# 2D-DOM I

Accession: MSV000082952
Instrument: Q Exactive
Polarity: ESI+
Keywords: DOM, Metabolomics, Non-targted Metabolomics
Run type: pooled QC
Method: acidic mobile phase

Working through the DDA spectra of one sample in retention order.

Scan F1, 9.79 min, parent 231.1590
strong (>30%): 97.102 [C7H13+] 107.086 [C8H11+] 125.096 [C8H13O+] 203.128 217.143
medium (5-30%): 79.055 [C6H7+] 81.070 [C6H9+] 83.086 [C6H11+] 93.070 [C7H9+] 135.080 [C9H11O+] 139.112 153.091 [C9H13O2+] 157.122 171.102 [C9H15O3+] 171.138
weak (<5%): 91.055 [C7H7+] 109.101 [C8H13+] 111.081 [C7H11O+] 117.070 [C9H9+] 121.101 [C9H13+] 143.107 [C8H15O2+] 185.117
Which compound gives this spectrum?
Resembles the [M+H]+ spectrum of Azelaic acid (O=C(O)CCCCCCCC(=O)O, m/z 189.1121); the precursor differs by +C3H6. That gives C12H22O4 ([M+H]+). The scaffold is a hypothesis.

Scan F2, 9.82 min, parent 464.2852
strong (>30%): 83.086 [C6H11+] 111.081 [C7H11O+] 125.096 [C8H13O+] 189.112 [C9H17O4+] 203.128 [C10H19O4+] 245.138 [C12H21O5+] 259.154 [C13H23O5+] 429.248 [C22H37O8+]
medium (5-30%): 93.070 [C7H9+] 97.102 [C7H13+] 107.086 [C8H11+] 135.081 [C9H11O+] 139.075 [C8H11O2+] 143.107 [C8H15O2+] 153.091 [C9H13O2+] 157.086 [C8H13O3+] 171.102 [C9H15O3+] 175.097 [C8H15O4+] 213.112 [C11H17O4+] 227.128 [C12H19O4+]
weak (<5%): 81.070 [C6H9+] 95.086 [C7H11+]
What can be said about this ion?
Likely formula C22H38O9 ([M+NH4]+, ion C22H42NO9+). Confidence 0.97.
Ranked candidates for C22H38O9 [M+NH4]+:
- COC(=O)CCCCCCCC(=O)OCC(O)COC(=O)CCCCCCCC(=O)O (in silico) (0.05)
- COC(=O)CCCCCCCC(=O)OC(CO)COC(=O)CCCCCCCC(=O)O (in silico) (0.04)
- COC(=O)CCCCCCCC(=O)OCC(CO)OC(=O)CCCCCCCC(=O)O (in silico) (0.04)
- none of these (0.87)

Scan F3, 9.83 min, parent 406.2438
strong (>30%): 229.144 [C12H21O4+]
medium (5-30%): 111.044 [C6H7O2+] 115.076 [C6H11O2+] 129.055 [C6H9O3+] 143.070 [C7H11O3+] 161.081 [C7H13O4+]
weak (<5%): 83.050 85.065 95.086 97.065 107.086 109.101 119.086 121.101 137.060 145.101 159.117 173.096 197.117 201.149 357.169 389.195
Annotation?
Likely formula C19H32O8 ([M+NH4]+, ion C19H36NO8+). Confidence 0.97.

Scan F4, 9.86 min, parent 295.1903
strong (>30%): 263.164 [C16H23O3+]
medium (5-30%): 81.070 [C6H9+] 93.071 [C7H9+] 95.086 [C7H11+] 105.070 [C8H9+] 107.086 [C8H11+] 109.102 [C8H13+] 119.086 [C9H11+] 121.102 [C9H13+] 123.081 [C8H11O+] 133.101 [C10H13+] 135.081 [C9H11O+] 147.117 [C11H15+] 161.096 [C11H13O+] 175.113 [C12H15O+] 221.118 [C13H17O3+] 235.170 [C15H23O2+] 245.154 [C16H21O2+] 249.186 [C16H25O2+] 277.181 [C17H25O3+] 277.216 295.192 [precursor]
Which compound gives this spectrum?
The ion is C17H27O4+. Confidence 1.00.

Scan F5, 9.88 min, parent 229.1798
strong (>30%): 81.071 [C6H9+] 95.086 [C7H11+] 151.148 [C11H19+] 215.164 [C12H23O3+]
medium (5-30%): 83.086 [C6H11+] 87.081 [C5H11O+] 93.070 [C7H9+] 97.065 [C6H9O+] 97.102 [C7H13+] 105.070 [C8H9+] 109.102 [C8H13+] 119.086 [C9H11+] 121.101 [C9H13+] 133.101 [C10H13+] 161.132 [C12H17+] 169.159 [C11H21O+] 197.154 [C12H21O2+]
weak (<5%): 79.055 [C6H7+] 85.065 [C5H9O+] 91.055 111.117 179.143
What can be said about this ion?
Likely formula C13H24O3 ([M+H]+, ion C13H25O3+). Class: Fatty Acyls. Confidence 0.99.
